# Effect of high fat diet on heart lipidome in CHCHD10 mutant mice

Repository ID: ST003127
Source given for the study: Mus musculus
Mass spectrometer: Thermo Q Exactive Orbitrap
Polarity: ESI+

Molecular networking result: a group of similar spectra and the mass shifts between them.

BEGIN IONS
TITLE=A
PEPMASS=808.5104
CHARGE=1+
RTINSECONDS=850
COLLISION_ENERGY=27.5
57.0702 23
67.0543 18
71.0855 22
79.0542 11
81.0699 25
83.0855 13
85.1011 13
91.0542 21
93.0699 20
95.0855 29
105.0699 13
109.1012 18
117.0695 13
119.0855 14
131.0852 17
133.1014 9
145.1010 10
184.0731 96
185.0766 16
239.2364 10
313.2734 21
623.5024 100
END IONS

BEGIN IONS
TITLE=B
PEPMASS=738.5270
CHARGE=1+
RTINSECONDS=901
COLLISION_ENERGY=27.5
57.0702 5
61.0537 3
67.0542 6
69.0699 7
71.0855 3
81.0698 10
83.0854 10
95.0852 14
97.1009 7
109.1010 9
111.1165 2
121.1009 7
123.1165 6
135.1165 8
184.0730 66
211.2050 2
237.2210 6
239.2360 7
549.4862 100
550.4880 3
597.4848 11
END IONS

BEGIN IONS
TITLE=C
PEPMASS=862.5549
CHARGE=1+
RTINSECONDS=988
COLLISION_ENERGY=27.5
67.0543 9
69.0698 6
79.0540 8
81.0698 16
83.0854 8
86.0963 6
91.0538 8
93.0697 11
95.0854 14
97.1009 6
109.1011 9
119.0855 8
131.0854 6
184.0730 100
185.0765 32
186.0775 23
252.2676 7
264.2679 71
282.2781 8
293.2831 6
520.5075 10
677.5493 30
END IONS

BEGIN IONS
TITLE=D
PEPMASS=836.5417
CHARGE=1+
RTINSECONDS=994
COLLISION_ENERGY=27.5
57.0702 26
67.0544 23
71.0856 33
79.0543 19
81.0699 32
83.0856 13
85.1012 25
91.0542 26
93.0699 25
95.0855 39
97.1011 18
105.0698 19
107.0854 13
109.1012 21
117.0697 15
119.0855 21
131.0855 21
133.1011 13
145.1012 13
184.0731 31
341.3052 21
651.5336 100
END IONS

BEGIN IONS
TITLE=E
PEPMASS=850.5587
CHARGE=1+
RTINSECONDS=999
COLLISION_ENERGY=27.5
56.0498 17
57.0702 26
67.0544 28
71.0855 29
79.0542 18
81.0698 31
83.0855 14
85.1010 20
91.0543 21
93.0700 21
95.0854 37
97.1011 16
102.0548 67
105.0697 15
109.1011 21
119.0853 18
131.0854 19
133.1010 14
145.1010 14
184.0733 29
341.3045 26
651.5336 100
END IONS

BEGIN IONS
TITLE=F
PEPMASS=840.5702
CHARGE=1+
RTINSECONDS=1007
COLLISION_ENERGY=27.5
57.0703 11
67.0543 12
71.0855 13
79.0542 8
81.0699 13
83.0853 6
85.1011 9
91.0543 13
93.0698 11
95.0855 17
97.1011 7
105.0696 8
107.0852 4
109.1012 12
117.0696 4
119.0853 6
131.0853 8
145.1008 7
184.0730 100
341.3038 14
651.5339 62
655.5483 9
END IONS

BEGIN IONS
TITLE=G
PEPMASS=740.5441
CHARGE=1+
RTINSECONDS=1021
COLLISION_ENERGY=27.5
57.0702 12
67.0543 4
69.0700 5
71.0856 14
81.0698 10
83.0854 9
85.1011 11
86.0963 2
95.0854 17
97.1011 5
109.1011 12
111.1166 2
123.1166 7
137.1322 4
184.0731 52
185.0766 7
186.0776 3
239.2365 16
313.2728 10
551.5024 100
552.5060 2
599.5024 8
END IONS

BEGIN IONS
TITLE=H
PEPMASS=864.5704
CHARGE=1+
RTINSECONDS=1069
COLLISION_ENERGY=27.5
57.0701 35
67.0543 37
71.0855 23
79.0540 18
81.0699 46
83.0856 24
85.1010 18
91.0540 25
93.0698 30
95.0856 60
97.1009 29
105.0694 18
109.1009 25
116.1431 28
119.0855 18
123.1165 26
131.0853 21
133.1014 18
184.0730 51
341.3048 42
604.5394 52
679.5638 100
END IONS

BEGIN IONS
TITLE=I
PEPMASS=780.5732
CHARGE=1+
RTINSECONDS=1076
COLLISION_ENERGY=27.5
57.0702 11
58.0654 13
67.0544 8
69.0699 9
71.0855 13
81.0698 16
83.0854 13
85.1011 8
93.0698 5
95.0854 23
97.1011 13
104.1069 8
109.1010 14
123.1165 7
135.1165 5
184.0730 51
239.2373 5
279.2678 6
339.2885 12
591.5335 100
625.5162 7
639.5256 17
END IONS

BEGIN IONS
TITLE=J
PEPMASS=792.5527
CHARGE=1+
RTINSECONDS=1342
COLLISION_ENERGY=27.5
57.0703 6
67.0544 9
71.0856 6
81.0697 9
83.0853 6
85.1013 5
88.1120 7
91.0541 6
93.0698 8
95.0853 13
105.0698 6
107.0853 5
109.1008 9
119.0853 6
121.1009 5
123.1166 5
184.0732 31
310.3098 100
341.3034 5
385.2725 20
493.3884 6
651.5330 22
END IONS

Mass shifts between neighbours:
D - A: 28.0312 (+C2H4)
C - A: 54.0444 (+C4H6)
E - D: 14.0170 (+CH2)
F - D: 4.0285 (+H4)
H - D: 28.0287 (+C2H4)
D - J: 43.9890 (+CO2)
F - I: 59.9970 (+C5)
I - B: 42.0461 (+C3H6)
I - G: 40.0291 (+C3H4)

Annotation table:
A: Level 3: PS 38:6 | C44H74NO10P | [M+H]+.
D: phosphatidylserine; PS 40:6; C46H78NO10P; [M+H]+. Only the total of carbons and double bonds is known.
C: [M+H]+ of PS 42:7, C48H80NO10P (rule-based lipid annotation).
E: C47H81NO10P+; most likely C47H80NO10P as [M+H]+. No structure assigned. Class: Glycerophospholipids.
F: PG 40:6, C46H79O10P, [M+NH4]+; phosphatidylglycerol (or its isomer BMP) by its class-specific fragments.
H: Fragment formulas: 95.0856 C7H11+, 81.0699 C6H9+. Fragments are those of a phosphatidylserine. Mass fits PS 42:6, C48H82NO10P, as [M+H]+.
J: Composition C45H79NO8P+; not identified further.
I: Composition C41H83NO10P+; not identified further. Class: Glycerophospholipids.
B: phosphatidylglycerol (or its isomer BMP); PG 32:1; C38H73O10P; [M+NH4]+.
G: PG 32:0, C38H75O10P, [M+NH4]+; phosphatidylglycerol (or its isomer BMP) by its class-specific fragments.
